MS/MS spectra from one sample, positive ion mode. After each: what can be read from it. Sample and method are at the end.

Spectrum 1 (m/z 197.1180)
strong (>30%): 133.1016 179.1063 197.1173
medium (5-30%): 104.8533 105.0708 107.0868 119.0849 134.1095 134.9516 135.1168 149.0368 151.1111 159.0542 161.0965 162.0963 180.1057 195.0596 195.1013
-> Ion formula C11H17O3+; adduct and structure open. Estimated probability 1.00. Retention time: 159 s.
Candidates for C11H16O3 [M+H]+, with the chance of each: Loliolide, CC1(C)CC(O)CC2(C)OC(=O)C=C12: 0.34; CC1(C)CC(O)CC2(C)OC1=CC2=O: 0.10; something else: 0.56
Peak formulas, by exact mass: 197.1173: C11H17O3+ precursor; 179.1063: C11H15O2+; 161.0965: C11H13O+; 151.1111: C10H15O+; 135.1168: C10H15+; 133.1016: C10H13+; 119.0849: C9H11+; 107.0868: C8H11+; 105.0708: C8H9+

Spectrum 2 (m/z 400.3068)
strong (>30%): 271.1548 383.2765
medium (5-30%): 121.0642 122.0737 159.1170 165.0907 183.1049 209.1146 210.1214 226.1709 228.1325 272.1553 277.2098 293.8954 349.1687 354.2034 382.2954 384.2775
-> Likely formula C22H38O5 ([M+NH4]+, ion C22H42NO5+). Estimated probability 0.92. Retention time: 333 s.
Candidates for C22H38O5 [M+NH4]+, with the chance of each: Triton X-45(n=4), CC(C)(C)CC(C)(C)c1ccc(OCCOCCOCCOCCO)cc1: 0.52; CCCCCC(C)(C)c1ccc(OCCOCCOCCOCCO)cc1: 0.03; something else: 0.45
Peak formulas, by exact mass: 383.2765: C22H39O5+; 382.2954: C22H40NO4+; 271.1548: C14H23O5+; 209.1146: C12H17O3+; 165.0907: C10H13O2+; 159.1170: C12H15+; 121.0642: C8H9O+

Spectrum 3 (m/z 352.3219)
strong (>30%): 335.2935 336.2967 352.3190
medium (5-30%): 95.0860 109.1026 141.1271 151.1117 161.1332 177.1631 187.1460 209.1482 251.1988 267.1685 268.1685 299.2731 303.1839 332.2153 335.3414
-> Ion formula C22H42NO2+; adduct and structure open. Estimated probability 0.93. Retention time: 455 s.
Peak formulas, by exact mass: 352.3190: C22H42NO2+ precursor; 335.2935: C22H39O2+; 299.2731: C22H35+; 251.1988: C16H27O2+; 187.1460: C14H19+; 177.1631: C13H21+; 161.1332: C12H17+; 151.1117: C10H15O+; 141.1271: C9H17O+; 109.1026: C8H13+; 95.0860: C7H11+

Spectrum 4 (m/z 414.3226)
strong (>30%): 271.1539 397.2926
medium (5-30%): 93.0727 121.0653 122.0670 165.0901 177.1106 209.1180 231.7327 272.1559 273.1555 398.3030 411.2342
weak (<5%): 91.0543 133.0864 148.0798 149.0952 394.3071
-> Likely formula C23H40O5 ([M+NH4]+, ion C23H44NO5+). Estimated probability 0.91. Retention time: 387 s.
Candidates for C23H40O5 [M+NH4]+, with the chance of each: CCCCCCC(C)(C)c1ccc(OCCOCCOCCOCCO)cc1: 0.41; something else: 0.59
Peak formulas, by exact mass: 397.2926: C23H41O5+; 271.1539: C14H23O5+; 209.1180: C12H17O3+; 165.0901: C10H13O2+; 149.0952: C10H13O+; 121.0653: C8H9O+; 91.0543: C7H7+

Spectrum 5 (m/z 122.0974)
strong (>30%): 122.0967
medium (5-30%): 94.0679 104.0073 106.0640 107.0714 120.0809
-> Likely formula C8H11N ([M+H]+, ion C8H12N+). Estimated probability 0.98. Retention time: 367 s.
Candidates for C8H11N [M+H]+, with the chance of each: 5-Ethyl-2-methylpyridine, CCc1ccc(C)nc1: 0.30; N,N-Dimethylaniline, CN(C)c1ccccc1: 0.08; 2-Ethylaniline, CCc1ccccc1N: 0.05; something else: 0.57
Peak formulas, by exact mass: 122.0967: C8H12N+ precursor; 106.0640: C7H8N+

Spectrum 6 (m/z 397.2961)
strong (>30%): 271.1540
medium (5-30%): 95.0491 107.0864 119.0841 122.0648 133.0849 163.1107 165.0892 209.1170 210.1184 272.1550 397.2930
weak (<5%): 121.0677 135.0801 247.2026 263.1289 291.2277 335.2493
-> Ion formula C23H41O5+; adduct and structure open. Another ion of the same compound would help confirm this. Estimated probability 0.96. Retention time: 386 s.
Peak formulas, by exact mass: 397.2930: C23H41O5+ precursor; 271.1540: C14H23O5+; 247.2026: C17H27O+; 209.1170: C12H17O3+; 165.0892: C10H13O2+; 163.1107: C11H15O+; 135.0801: C9H11O+; 119.0841: C9H11+; 107.0864: C8H11+; 95.0491: C6H7O+

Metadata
Organism or sample type: Cyanobacteria
Acquired on: maXis
Preparation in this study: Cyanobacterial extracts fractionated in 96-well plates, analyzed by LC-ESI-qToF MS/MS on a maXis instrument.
Method: LC-ESI-qToF MS/MS, maXis
Dataset: Cyanobacteria
